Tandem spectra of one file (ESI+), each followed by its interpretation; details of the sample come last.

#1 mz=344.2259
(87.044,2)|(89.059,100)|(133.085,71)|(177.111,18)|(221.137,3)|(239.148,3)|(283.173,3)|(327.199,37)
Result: Best structure, with high confidence: heptaethylene glycol, OCCOCCOCCOCCOCCOCCOCCO (C14H30O8, [M+NH4]+). Class: Organooxygen compounds. Estimated probability 0.96. It comes off at 3.1 min.
Peak assignments: m/z 89.059 C4H9O2+ (piece *CCOCCO); m/z 133.085 C6H13O3+ (piece *CCOCCOCCO); m/z 177.111 C8H17O4+ (piece *CCOCCOCCOCCO); m/z 327.199 C14H31O8+
Candidates for C14H30O8 [M+NH4]+, with the chance of each: heptaethylene glycol, OCCOCCOCCOCCOCCOCCOCCO 96%; none of these 4%

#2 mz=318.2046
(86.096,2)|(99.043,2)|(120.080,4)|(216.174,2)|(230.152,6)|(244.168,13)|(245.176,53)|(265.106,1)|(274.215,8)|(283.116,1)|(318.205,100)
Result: Ion formula C19H28NO3+; adduct and structure open. Estimated probability 1.00. It comes off at 3.2 min.
Peak assignments: m/z 86.096 C5H12N+; m/z 120.080 C8H10N+; m/z 216.174 C15H22N+; m/z 230.152 C15H20NO+; m/z 244.168 C16H22NO+; m/z 245.176 C16H23NO+•; m/z 274.215 C18H28NO+; m/z 318.205 C19H28NO3+ precursor

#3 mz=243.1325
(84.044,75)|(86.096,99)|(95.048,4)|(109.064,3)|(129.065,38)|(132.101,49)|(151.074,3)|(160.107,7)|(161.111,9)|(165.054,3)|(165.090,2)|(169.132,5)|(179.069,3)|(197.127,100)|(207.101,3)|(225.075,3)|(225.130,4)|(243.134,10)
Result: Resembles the [M+H]+ spectrum of Pyroglutamylvaline (CC(C)C(NC(=O)C1CCC(=O)N1)C(=O)O, m/z 229.1183); the precursor differs by +CH2. 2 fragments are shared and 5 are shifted. Formula C11H18N2O4, [M+H]+. The link is tentative. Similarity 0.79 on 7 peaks. It comes off at 3.3 min.
Peak assignments: m/z 84.044 C4H6NO+; m/z 86.096 C5H12N+; m/z 129.065 C5H9N2O2+; m/z 132.101 C6H14NO2+; m/z 169.132 C9H17N2O+; m/z 197.127 C10H17N2O2+; m/z 243.134 C11H19N2O4+ precursor

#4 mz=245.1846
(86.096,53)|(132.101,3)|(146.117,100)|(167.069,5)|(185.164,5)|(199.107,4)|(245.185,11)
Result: Likely formula C12H24N2O3 ([M+H]+, ion C12H25N2O3+). Class: Carboxylic acids and derivatives. Estimated probability 0.99. It comes off at 3.3 min.
Peak assignments: m/z 86.096 C5H12N+; m/z 146.117 C7H16NO2+; m/z 185.164 C10H21N2O+; m/z 245.185 C12H25N2O3+ precursor
Candidates for C12H24N2O3 [M+H]+, with the chance of each: COC(=O)C(CC(C)C)NC(=O)C(N)C(C)C 12%; none of these 88%

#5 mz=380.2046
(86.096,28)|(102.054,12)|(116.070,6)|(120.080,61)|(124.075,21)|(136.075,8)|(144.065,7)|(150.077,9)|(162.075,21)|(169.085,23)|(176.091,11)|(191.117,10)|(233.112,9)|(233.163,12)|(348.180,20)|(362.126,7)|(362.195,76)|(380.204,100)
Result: Likely formula C20H29NO6 ([M+H]+, ion C20H30NO6+). Estimated probability 0.79. It comes off at 3.4 min.
Peak assignments: m/z 86.096 C5H12N+; m/z 102.054 C4H8NO2+; m/z 116.070 C5H10NO2+; m/z 120.080 C8H10N+; m/z 124.075 C7H10NO+; m/z 136.075 C8H10NO+; m/z 144.065 C6H10NO3+; m/z 162.075 C6H12NO4+; m/z 169.085 C9H13O3+; m/z 176.091 C7H14NO4+; m/z 362.195 C20H28NO5+; m/z 380.204 C20H30NO6+ precursor

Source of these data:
Source given for the study: environmental samples
Mass spectrometer: Q Exactive
Preparation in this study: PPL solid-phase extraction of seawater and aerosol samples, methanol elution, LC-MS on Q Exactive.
Sample: extract: PPL solid-phase extraction, methanol elution; time: bloom 3; material: seawater dissolved organic matter
Title: IIN - MART2018 Sea Spray Aerosol
